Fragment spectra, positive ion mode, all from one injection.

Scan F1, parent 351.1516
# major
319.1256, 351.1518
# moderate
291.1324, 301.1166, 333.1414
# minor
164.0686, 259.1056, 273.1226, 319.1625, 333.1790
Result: Ion formula C17H23N2O6+; adduct and structure open. Estimated probability 1.00. Observed at 3.4 min.
Assigned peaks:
351.1518: C17H23N2O6+ (precursor)
333.1414: C17H21N2O5+ (loss of H2O)
319.1256: C16H19N2O5+ (loss of CH4O)
259.1056: C14H15N2O3+ (loss of C3H8O3)
164.0686: C9H10NO2+ (loss of C8H13NO4)

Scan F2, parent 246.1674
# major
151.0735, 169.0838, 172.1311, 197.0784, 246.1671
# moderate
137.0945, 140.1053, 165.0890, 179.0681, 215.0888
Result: Ion formula C12H24NO4+; adduct and structure open. Estimated probability 1.00. Observed at 3.7 min.
Assigned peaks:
246.1671: C12H24NO4+ (precursor)
172.1311: C9H18NO2+ (loss of C3H6O2)
169.0838: C9H13O3+ (loss of C3H11NO)
165.0890: C10H13O2+ (loss of C2H11NO2)
151.0735: C9H11O2+ (loss of C3H13NO2)
140.1053: C8H14NO+ (loss of C4H10O3)
137.0945: C9H13O+ (loss of C3H11NO3)

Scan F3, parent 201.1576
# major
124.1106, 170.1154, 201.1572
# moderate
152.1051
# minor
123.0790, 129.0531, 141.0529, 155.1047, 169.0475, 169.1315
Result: Ion formula C10H21N2O2+; adduct and structure open. Estimated probability 0.99. Observed at 3.4 min.
Assigned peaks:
201.1572: C10H21N2O2+ (precursor)
170.1154: C9H16NO2+ (loss of CH5N)
169.1315: C9H17N2O+ (loss of CH4O)
155.1047: C9H15O2+ (loss of CH6N2)
152.1051: C9H14NO+ (loss of CH7NO)
124.1106: C8H14N+ (loss of C2H7NO2)
123.0790: C8H11O+ (loss of C2H10N2O)

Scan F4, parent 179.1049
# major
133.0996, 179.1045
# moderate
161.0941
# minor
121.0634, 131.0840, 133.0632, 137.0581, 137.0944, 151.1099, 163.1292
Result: Ion formula C11H15O2+; adduct and structure open. Estimated probability 1.00. Observed at 3.8 min.
Assigned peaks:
179.1045: C11H15O2+ (precursor)
161.0941: C11H13O+ (loss of H2O)
151.1099: C10H15O+ (loss of CO)
137.0944: C9H13O+ (loss of C2H2O)
137.0581: C8H9O2+ (loss of C3H6)
133.0996: C10H13+ (loss of CH2O2)
133.0632: C9H9O+ (loss of C2H6O)
131.0840: C10H11+ (loss of CH4O2)
121.0634: C8H9O+ (loss of C3H6O)

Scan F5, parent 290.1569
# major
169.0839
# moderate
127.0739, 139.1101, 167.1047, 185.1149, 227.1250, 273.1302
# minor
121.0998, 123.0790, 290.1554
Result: Ion formula C13H24NO6+; adduct and structure open. Estimated probability 0.99. Observed at 3.2 min.
Assigned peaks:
290.1554: C13H24NO6+ (precursor)
273.1302: C13H21O6+ (loss of NH3)
227.1250: C12H19O4+ (loss of CH5NO2)
185.1149: C10H17O3+ (loss of C3H7NO3)
169.0839: C9H13O3+ (loss of C4H11NO3)
167.1047: C10H15O2+ (loss of C3H9NO4)
139.1101: C9H15O+ (loss of C4H9NO5)
127.0739: C7H11O2+ (loss of C6H13NO4)
123.0790: C8H11O+ (loss of C5H13NO5)
121.0998: C9H13+ (loss of C4H11NO6)

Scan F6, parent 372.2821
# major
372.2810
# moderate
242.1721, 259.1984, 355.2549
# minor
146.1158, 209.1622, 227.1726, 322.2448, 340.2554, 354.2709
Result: Likely formula C19H37N3O4 ([M+H]+, ion C19H38N3O4+). Estimated probability 0.98. Observed at 3.4 min.
Assigned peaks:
372.2810: C19H38N3O4+ (precursor)
355.2549: C19H35N2O4+ (loss of NH3)
354.2709: C19H36N3O3+ (loss of H2O)
340.2554: C18H34N3O3+ (loss of CH4O)
322.2448: C18H32N3O2+ (loss of CH6O2)
259.1984: C13H27N2O3+ (loss of C6H11NO)
242.1721: C13H24NO3+ (loss of C6H14N2O)
227.1726: C12H23N2O2+ (loss of C7H15NO2)
209.1622: C12H21N2O+ (loss of C7H17NO3)
146.1158: C7H16NO2+
Ranked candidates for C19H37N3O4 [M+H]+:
21% COC(=O)CCCCCNC(=O)CCCCCNC(=O)CCCCCN (in silico)
79% other

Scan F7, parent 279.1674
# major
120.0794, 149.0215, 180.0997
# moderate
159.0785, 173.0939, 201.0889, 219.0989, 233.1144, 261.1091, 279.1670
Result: Likely formula C15H22N2O3 ([M+H]+, ion C15H23N2O3+). Class: Carboxylic acids and derivatives. Estimated probability 0.98. Observed at 3.9 min.
Assigned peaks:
279.1670: C15H23N2O3+ (precursor)
233.1144: C14H17O3+ (loss of CH6N2)
219.0989: C13H15O3+ (loss of C2H8N2)
201.0889: C13H13O2+ (loss of C2H10N2O)
180.0997: C10H14NO2+ (loss of C5H9NO)
173.0939: C12H13O+ (loss of C3H10N2O2)
159.0785: C11H11O+ (loss of C4H12N2O2)
149.0215: C8H5O3+ (loss of C7H18N2)
120.0794: C8H10N+ (loss of C7H13NO3)

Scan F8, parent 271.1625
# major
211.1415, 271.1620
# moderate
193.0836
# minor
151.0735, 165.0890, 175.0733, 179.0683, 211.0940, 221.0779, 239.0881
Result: Ion formula C13H23N2O4+; adduct and structure open. Another ion of the same compound would help confirm this. Estimated probability 0.98. Observed at 3.7 min.
Assigned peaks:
271.1620: C13H23N2O4+ (precursor)
211.1415: C11H19N2O2+ (loss of C2H4O2)
211.0940: C11H15O4+ (loss of C2H8N2)
193.0836: C11H13O3+ (loss of C2H10N2O)
179.0683: C10H11O3+ (loss of C3H12N2O)
175.0733: C11H11O2+ (loss of C2H12N2O2)
165.0890: C10H13O2+ (loss of C3H10N2O2)
151.0735: C9H11O2+ (loss of C4H12N2O2)

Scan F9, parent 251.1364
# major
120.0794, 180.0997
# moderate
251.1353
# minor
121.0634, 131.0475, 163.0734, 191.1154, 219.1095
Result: Ion formula C13H19N2O3+; adduct and structure open. Class: Carboxylic acids and derivatives. Estimated probability 1.00. Observed at 3.3 min.
Assigned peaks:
251.1353: C13H19N2O3+ (precursor)
191.1154: C11H15N2O+ (loss of C2H4O2)
180.0997: C10H14NO2+ (loss of C3H5NO)
163.0734: C10H11O2+ (loss of C3H8N2O)
121.0634: C8H9O+ (loss of C5H10N2O2)
120.0794: C8H10N+ (loss of C5H9NO3)

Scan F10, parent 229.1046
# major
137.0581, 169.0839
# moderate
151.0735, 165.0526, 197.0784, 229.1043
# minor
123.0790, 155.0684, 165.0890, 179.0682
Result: Likely formula C11H16O5 ([M+H]+, ion C11H17O5+). Estimated probability 0.93. Observed at 3.5 min.
Assigned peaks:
229.1043: C11H17O5+ (precursor)
197.0784: C10H13O4+ (loss of CH4O)
179.0682: C10H11O3+ (loss of CH6O2)
169.0839: C9H13O3+ (loss of C2H4O2)
165.0890: C10H13O2+ (loss of CH2O2 + H2O)
165.0526: C9H9O3+ (loss of C2H8O2)
155.0684: C8H11O3+ (loss of C3H6O2)
151.0735: C9H11O2+ (loss of C2H6O3)
137.0581: C8H9O2+ (loss of C3H8O3)
123.0790: C8H11O+ (loss of C3H6O4)

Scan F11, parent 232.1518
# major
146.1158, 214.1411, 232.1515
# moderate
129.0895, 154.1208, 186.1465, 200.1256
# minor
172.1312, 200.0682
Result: Ion formula C11H22NO4+; adduct and structure open. Estimated probability 1.00. Observed at 3.3 min.
Assigned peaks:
232.1515: C11H22NO4+ (precursor)
214.1411: C11H20NO3+ (loss of H2O)
200.1256: C10H18NO3+ (loss of CH4O)
186.1465: C10H20NO2+ (loss of CH2O2)
172.1312: C9H18NO2+ (loss of C2H4O2)
154.1208: C9H16NO+ (loss of C2H6O3)
146.1158: C7H16NO2+ (loss of C4H6O2)
129.0895: C7H13O2+ (loss of C4H9NO2)

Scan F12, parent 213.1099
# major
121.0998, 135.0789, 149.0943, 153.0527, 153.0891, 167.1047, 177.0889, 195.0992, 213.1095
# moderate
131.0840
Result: Ion formula C11H17O4+; adduct and structure open. Estimated probability 1.00. Observed at 3.2 min.
Assigned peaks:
213.1095: C11H17O4+ (precursor)
195.0992: C11H15O3+ (loss of H2O)
177.0889: C11H13O2+ (loss of 2 H2O)
167.1047: C10H15O2+ (loss of CH2O2)
153.0891: C9H13O2+ (loss of C2H4O2)
153.0527: C8H9O3+ (loss of C3H8O)
149.0943: C10H13O+ (loss of CH2O2 + H2O)
135.0789: C9H11O+ (loss of C2H6O3)
131.0840: C10H11+ (loss of CH6O4)
121.0998: C9H13+ (loss of C2H4O4)

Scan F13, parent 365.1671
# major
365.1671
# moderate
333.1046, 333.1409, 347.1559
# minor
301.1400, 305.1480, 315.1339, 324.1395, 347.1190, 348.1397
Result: Ion formula C18H25N2O6+; adduct and structure open. Estimated probability 0.97. Observed at 3.4 min.
Assigned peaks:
365.1671: C18H25N2O6+ (precursor)
348.1397: C18H22NO6+ (loss of NH3)
347.1559: C18H23N2O5+ (loss of H2O)
333.1409: C17H21N2O5+ (loss of CH4O)
324.1395: C16H22NO6+ (loss of C2H3N)

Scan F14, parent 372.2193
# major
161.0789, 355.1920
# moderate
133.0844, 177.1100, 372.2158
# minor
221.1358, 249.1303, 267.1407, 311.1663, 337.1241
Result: Likely formula C15H30O9 ([M+NH4]+, ion C15H34NO9+). Estimated probability 0.96. Observed at 3.3 min.
Assigned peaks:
372.2158: C15H34NO9+ (precursor)
355.1920: C15H31O9+ (loss of NH3)
311.1663: C13H27O8+ (loss of C2H7NO)
267.1407: C11H23O7+ (loss of C4H11NO2)
221.1358: C10H21O5+ (loss of C5H13NO4)
177.1100: C8H17O4+ (loss of C7H17NO5)
161.0789: C7H13O4+
133.0844: C6H13O3+
Ranked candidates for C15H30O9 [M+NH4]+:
22% O=C(O)CCOCCOCCOCCOCCOCCOCCO
78% other

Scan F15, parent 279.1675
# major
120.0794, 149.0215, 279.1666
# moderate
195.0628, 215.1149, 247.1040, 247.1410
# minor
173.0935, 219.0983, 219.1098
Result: Likely formula C15H22N2O3 ([M+H]+, ion C15H23N2O3+). Estimated probability 0.77. Observed at 3.5 min.
Assigned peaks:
279.1666: C15H23N2O3+ (precursor)
247.1410: C14H19N2O2+ (loss of CH4O)
219.1098: C12H15N2O2+ (loss of C3H8O)
219.0983: C13H15O3+ (loss of C2H8N2)
215.1149: C13H15N2O+ (loss of C2H8O2)
173.0935: C12H13O+ (loss of C3H10N2O2)
149.0215: C8H5O3+ (loss of C7H18N2)
120.0794: C8H10N+ (loss of C7H13NO3)

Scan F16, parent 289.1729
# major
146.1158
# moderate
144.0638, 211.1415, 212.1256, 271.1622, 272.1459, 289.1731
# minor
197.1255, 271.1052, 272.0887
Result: Likely formula C13H24N2O5 ([M+H]+, ion C13H25N2O5+). Class: Carboxylic acids and derivatives. Estimated probability 0.95. Observed at 3.8 min.
Assigned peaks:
289.1731: C13H25N2O5+ (precursor)
272.1459: C13H22NO5+ (loss of NH3)
271.1622: C13H23N2O4+ (loss of H2O)
212.1256: C11H18NO3+ (loss of C2H7NO2)
211.1415: C11H19N2O2+ (loss of C2H6O3)
197.1255: C10H17N2O2+ (loss of C3H8O3)
146.1158: C7H16NO2+ (loss of C6H9NO3)
144.0638: C6H10NO3+ (loss of C7H15NO2)
Ranked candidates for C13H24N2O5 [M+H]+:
12% COC(=O)C(N)CCC(=O)NC(CC(C)C)C(=O)OC (in silico)
88% other

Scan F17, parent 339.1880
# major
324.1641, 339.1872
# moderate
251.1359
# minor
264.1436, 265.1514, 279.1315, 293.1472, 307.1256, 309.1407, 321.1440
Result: Tentative composition C17H27N2O5+. Estimated probability 0.79. Observed at 3.3 min.
Assigned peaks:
339.1872: C17H27N2O5+ (precursor)
324.1641: C16H24N2O5+•
309.1407: C15H21N2O5+ (loss of C2H6)
279.1315: C14H19N2O4+ (loss of C3H8O)
265.1514: C14H21N2O3+ (loss of C3H6O2)
251.1359: C13H19N2O3+ (loss of C4H8O2)

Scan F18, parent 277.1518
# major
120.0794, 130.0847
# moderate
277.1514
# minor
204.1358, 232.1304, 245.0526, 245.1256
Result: Ion formula C15H21N2O3+; adduct and structure open. Class: Carboxylic acids and derivatives. Estimated probability 0.98. Observed at 3.6 min.
Assigned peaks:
277.1514: C15H21N2O3+ (precursor)
232.1304: C14H18NO2+ (loss of CH3NO)
130.0847: C6H12NO2+ (loss of C9H9NO)
120.0794: C8H10N+ (loss of C7H11NO3)

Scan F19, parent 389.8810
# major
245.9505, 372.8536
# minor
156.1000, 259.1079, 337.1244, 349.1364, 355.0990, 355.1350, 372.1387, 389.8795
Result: Unknown. Observed at 3.4 min.

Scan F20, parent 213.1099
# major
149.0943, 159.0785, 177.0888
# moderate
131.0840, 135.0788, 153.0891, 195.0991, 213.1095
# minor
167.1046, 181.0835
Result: Ion formula C11H17O4+; adduct and structure open. Estimated probability 1.00. Observed at 3.8 min.
Assigned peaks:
213.1095: C11H17O4+ (precursor)
195.0991: C11H15O3+ (loss of H2O)
181.0835: C10H13O3+ (loss of CH4O)
177.0888: C11H13O2+ (loss of 2 H2O)
167.1046: C10H15O2+ (loss of CH2O2)
159.0785: C11H11O+ (loss of 3 H2O)
153.0891: C9H13O2+ (loss of C2H4O2)
149.0943: C10H13O+ (loss of CH2O2 + H2O)
135.0788: C9H11O+ (loss of C2H6O3)
131.0840: C10H11+ (loss of CH6O4)

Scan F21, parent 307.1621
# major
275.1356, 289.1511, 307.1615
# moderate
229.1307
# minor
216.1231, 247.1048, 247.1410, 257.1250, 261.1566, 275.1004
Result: Likely formula C16H22N2O4 ([M+H]+, ion C16H23N2O4+). Estimated probability 0.92. Observed at 3.3 min.
Assigned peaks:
307.1615: C16H23N2O4+ (precursor)
289.1511: C16H21N2O3+ (loss of H2O)
275.1356: C15H19N2O3+ (loss of CH4O)
261.1566: C15H21N2O2+ (loss of CH2O2)
229.1307: C14H17N2O+ (loss of C2H6O3)

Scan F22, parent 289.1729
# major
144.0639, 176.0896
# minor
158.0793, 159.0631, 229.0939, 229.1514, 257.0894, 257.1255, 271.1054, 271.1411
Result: Likely formula C13H24N2O5 ([M+H]+, ion C13H25N2O5+). Class: Carboxylic acids and derivatives. Estimated probability 0.91. Observed at 3.1 min.
Assigned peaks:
229.1514: C11H21N2O3+ (loss of C2H4O2)
176.0896: C7H14NO4+ (loss of C6H11NO)
159.0631: C7H11O4+ (loss of C6H14N2O)
158.0793: C7H12NO3+ (loss of C6H13NO2)
144.0639: C6H10NO3+ (loss of C7H15NO2)

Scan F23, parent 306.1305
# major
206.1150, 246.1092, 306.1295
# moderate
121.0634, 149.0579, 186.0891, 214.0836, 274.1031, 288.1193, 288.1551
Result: Ion formula C16H20NO5+; adduct and structure open. Estimated probability 1.00. Observed at 3.9 min.
Assigned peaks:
306.1295: C16H20NO5+ (precursor)
288.1193: C16H18NO4+ (loss of H2O)
246.1092: C14H16NO3+ (loss of C2H4O2)
214.0836: C13H12NO2+ (loss of C3H8O3)
206.1150: C12H16NO2+ (loss of C4H4O3)
186.0891: C12H12NO+ (loss of C4H8O4)
149.0579: C9H9O2+ (loss of C7H11NO3)
121.0634: C8H9O+ (loss of C8H11NO4)

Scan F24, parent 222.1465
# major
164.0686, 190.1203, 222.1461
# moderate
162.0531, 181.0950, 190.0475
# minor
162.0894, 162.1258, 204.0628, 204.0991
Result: Ion formula C13H20NO2+; adduct and structure open. Estimated probability 0.93. Observed at 3.9 min.
Assigned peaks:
222.1461: C13H20NO2+ (precursor)
190.1203: C12H16NO+ (loss of CH4O)
164.0686: C9H10NO2+ (loss of C4H10)
162.1258: C11H16N+ (loss of C2H4O2)
162.0894: C10H12NO+ (loss of C3H8O)

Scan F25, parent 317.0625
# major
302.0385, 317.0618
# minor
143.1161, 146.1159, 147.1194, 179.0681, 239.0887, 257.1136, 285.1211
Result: Ion formula C16H13O7+; adduct and structure open. Estimated probability 0.97. Observed at 3.8 min.
Assigned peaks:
317.0618: C16H13O7+ (precursor)
302.0385: C15H10O7+•

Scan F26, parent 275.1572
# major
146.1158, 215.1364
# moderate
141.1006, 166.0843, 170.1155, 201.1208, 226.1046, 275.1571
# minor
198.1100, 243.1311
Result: Likely formula C12H22N2O5 ([M+H]+, ion C12H23N2O5+). Class: Carboxylic acids and derivatives. Estimated probability 0.93. Observed at 3.3 min.
Assigned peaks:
275.1571: C12H23N2O5+ (precursor)
243.1311: C11H19N2O4+ (loss of CH4O)
226.1046: C11H16NO4+ (loss of CH7NO)
215.1364: C10H19N2O3+ (loss of C2H4O2)
201.1208: C9H17N2O3+ (loss of C3H6O2)
198.1100: C10H16NO3+ (loss of C2H7NO2)
170.1155: C9H16NO2+ (loss of C3H7NO3)
166.0843: C9H12NO2+ (loss of C3H11NO3)
146.1158: C7H16NO2+ (loss of C5H7NO3)
141.1006: C7H13N2O+ (loss of C5H10O4)

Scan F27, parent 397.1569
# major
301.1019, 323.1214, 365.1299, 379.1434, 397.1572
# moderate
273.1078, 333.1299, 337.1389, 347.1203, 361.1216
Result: Unassigned. Observed at 3.4 min.

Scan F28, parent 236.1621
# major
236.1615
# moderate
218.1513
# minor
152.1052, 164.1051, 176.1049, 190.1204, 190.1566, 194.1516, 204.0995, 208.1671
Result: Ion formula C14H22NO2+; adduct and structure open. Estimated probability 1.00. Observed at 3.1 min.
Assigned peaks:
236.1615: C14H22NO2+ (precursor)
218.1513: C14H20NO+ (loss of H2O)
208.1671: C13H22NO+ (loss of CO)
194.1516: C12H20NO+ (loss of C2H2O)
190.1566: C13H20N+ (loss of CH2O2)
190.1204: C12H16NO+ (loss of C2H6O)
176.1049: C11H14NO+ (loss of C3H8O)
164.1051: C10H14NO+ (loss of C4H8O)
152.1052: C9H14NO+ (loss of C5H8O)

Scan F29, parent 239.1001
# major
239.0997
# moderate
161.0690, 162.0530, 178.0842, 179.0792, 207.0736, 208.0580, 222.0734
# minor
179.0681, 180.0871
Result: Ion formula C11H15N2O4+; adduct and structure open. Estimated probability 0.99. Observed at 3.5 min.
Assigned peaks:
239.0997: C11H15N2O4+ (precursor)
222.0734: C11H12NO4+ (loss of NH3)
208.0580: C10H10NO4+ (loss of CH5N)
207.0736: C10H11N2O3+ (loss of CH4O)
180.0871: C9H12N2O2+•
179.0792: C9H11N2O2+ (loss of C2H4O2)
179.0681: C10H11O3+ (loss of CH4N2O)
178.0842: C10H12NO2+ (loss of CH3NO2)
162.0530: C9H8NO2+ (loss of C2H7NO2)
161.0690: C9H9N2O+ (loss of C2H6O3)

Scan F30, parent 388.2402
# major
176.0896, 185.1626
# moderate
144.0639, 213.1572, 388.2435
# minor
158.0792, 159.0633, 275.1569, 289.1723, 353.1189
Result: Likely formula C18H33N3O6 ([M+H]+, ion C18H34N3O6+). Estimated probability 0.96. Observed at 3.6 min.
Assigned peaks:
388.2435: C18H34N3O6+ (precursor)
289.1723: C13H25N2O5+ (loss of C5H9NO)
275.1569: C12H23N2O5+ (loss of C6H11NO)
213.1572: C11H21N2O2+ (loss of C7H13NO4)
185.1626: C10H21N2O+
176.0896: C7H14NO4+
159.0633: C7H11O4+
158.0792: C7H12NO3+
144.0639: C6H10NO3+

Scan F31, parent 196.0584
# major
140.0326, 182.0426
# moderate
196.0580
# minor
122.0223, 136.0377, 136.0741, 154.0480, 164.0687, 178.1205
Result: Likely formula C9H9NO4 ([M+H]+, ion C9H10NO4+). Estimated probability 0.98. Observed at 3.8 min.
Assigned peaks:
196.0580: C9H10NO4+ (precursor)
182.0426: C8H8NO4+ (loss of CH2)
154.0480: C7H8NO3+ (loss of C2H2O)
140.0326: C6H6NO3+ (loss of C3H4O)
Ranked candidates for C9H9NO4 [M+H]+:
37% COC(=O)c1cccc(C(=O)OC)n1
63% other

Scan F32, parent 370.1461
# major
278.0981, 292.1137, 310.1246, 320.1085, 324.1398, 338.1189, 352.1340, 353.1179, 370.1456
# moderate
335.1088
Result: Ion formula C17H24NO8+; adduct and structure open. Estimated probability 0.99. Observed at 3.8 min.
Assigned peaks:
370.1456: C17H24NO8+ (precursor)
353.1179: C17H21O8+ (loss of NH3)
352.1340: C17H22NO7+ (loss of H2O)
338.1189: C16H20NO7+ (loss of CH4O)
335.1088: C17H19O7+ (loss of H2O + NH3)
324.1398: C16H22NO6+ (loss of CH2O2)
320.1085: C16H18NO6+ (loss of CH6O2)
310.1246: C15H20NO6+ (loss of C2H4O2)
292.1137: C15H18NO5+ (loss of C2H6O3)
278.0981: C14H16NO5+ (loss of C3H8O3)

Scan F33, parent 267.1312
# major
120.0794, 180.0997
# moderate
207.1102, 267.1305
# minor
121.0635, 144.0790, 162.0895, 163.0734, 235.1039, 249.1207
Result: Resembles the [M+H]+ spectrum of 3-hydroxypentanoyl phenylalanine (CCC(O)CC(=O)NC(Cc1ccccc1)C(=O)O, m/z 266.1387); the precursor differs by +N -CH. 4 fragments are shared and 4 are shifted. So [M+H]+ of C13H18N2O4. The link is tentative. Observed at 3.1 min.
Assigned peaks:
267.1305: C13H19N2O4+ (precursor)
207.1102: C11H15N2O2+ (loss of C2H4O2)
180.0997: C10H14NO2+ (loss of C3H5NO2)
163.0734: C10H11O2+ (loss of C3H8N2O2)
121.0635: C8H9O+ (loss of C5H10N2O3)
120.0794: C8H10N+ (loss of C5H9NO4)

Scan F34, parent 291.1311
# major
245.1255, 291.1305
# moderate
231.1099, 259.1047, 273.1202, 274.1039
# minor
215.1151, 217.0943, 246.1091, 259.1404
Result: Ion formula C15H19N2O4+; adduct and structure open. Estimated probability 1.00. Observed at 3.2 min.
Assigned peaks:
291.1305: C15H19N2O4+ (precursor)
274.1039: C15H16NO4+ (loss of NH3)
273.1202: C15H17N2O3+ (loss of H2O)
259.1047: C14H15N2O3+ (loss of CH4O)
246.1091: C14H16NO3+ (loss of CH3NO)
245.1255: C14H17N2O2+ (loss of CH2O2)
231.1099: C13H15N2O2+ (loss of C2H4O2)
217.0943: C12H13N2O2+ (loss of C3H6O2)
215.1151: C13H15N2O+ (loss of C2H4O3)

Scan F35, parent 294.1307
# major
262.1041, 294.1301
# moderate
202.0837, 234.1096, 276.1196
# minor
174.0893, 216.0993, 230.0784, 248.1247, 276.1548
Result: Likely formula C15H19NO5 ([M+H]+, ion C15H20NO5+). Estimated probability 0.89. Observed at 3.1 min.
Assigned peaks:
294.1301: C15H20NO5+ (precursor)
276.1196: C15H18NO4+ (loss of H2O)
262.1041: C14H16NO4+ (loss of CH4O)
248.1247: C14H18NO3+ (loss of CH2O2)
234.1096: C13H16NO3+ (loss of C2H4O2)
230.0784: C13H12NO3+ (loss of C2H8O2)
216.0993: C13H14NO2+ (loss of C2H6O3)
202.0837: C12H12NO2+ (loss of C3H8O3)
174.0893: C11H12NO+ (loss of C4H8O4)

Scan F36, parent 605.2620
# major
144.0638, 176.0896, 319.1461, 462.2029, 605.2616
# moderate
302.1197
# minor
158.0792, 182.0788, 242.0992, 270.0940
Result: Likely formula C25H40N4O13 ([M+H]+, ion C25H41N4O13+). Class: Carboxylic acids and derivatives. Estimated probability 0.97. Observed at 3.2 min.
Assigned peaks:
605.2616: C25H41N4O13+ (precursor)
462.2029: C19H32N3O10+ (loss of C6H9NO3)
319.1461: C13H23N2O7+
302.1197: C13H20NO7+
270.0940: C12H16NO6+
242.0992: C11H16NO5+
182.0788: C9H12NO3+
176.0896: C7H14NO4+
158.0792: C7H12NO3+
144.0638: C6H10NO3+
Ranked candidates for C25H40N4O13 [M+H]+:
15% COC(=O)CCC(NC(=O)CCC(NC(=O)CCC(NC(=O)CCC(N)C(=O)OC)C(=O)OC)C(=O)OC)C(=O)OC (in silico)
85% other

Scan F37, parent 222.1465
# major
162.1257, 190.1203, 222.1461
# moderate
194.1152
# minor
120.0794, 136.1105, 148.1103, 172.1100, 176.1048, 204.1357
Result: Ion formula C13H20NO2+; adduct and structure open. Estimated probability 0.99. Observed at 3.4 min.
Assigned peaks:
222.1461: C13H20NO2+ (precursor)
204.1357: C13H18NO+ (loss of H2O)
194.1152: C11H16NO2+ (loss of C2H4)
190.1203: C12H16NO+ (loss of CH4O)
176.1048: C11H14NO+ (loss of C2H6O)
172.1100: C12H14N+ (loss of CH6O2)
162.1257: C11H16N+ (loss of C2H4O2)
148.1103: C10H14N+ (loss of C3H6O2)
136.1105: C9H14N+ (loss of C4H6O2)
120.0794: C8H10N+ (loss of C5H10O2)

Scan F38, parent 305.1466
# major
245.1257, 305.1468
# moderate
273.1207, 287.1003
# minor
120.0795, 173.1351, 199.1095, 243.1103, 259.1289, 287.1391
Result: Tentative composition C16H21N2O4+. Estimated probability 0.72. Observed at 4.0 min.
Assigned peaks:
305.1468: C16H21N2O4+ (precursor)
273.1207: C15H17N2O3+ (loss of CH4O)
245.1257: C14H17N2O2+ (loss of C2H4O2)
243.1103: C14H15N2O2+ (loss of C2H6O2)
199.1095: C14H15O+ (loss of C2H6N2O3)
120.0795: C8H10N+ (loss of C8H11NO4)

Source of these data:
Acquired on: Orbitrap Fusion
Study design: Interlaboratory comparison of LC-MS profiling of marine dissolved organic matter and algal extracts. Samples include algal extract alone, a marine DOM matrix, and mixtures of algal extract with the matrix at different proportions.
Preparation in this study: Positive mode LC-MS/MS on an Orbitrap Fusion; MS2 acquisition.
Method: positive mode, MS2, Orbitrap Fusion
Dataset: DOM Interlab-LCMS 2021 - lab20
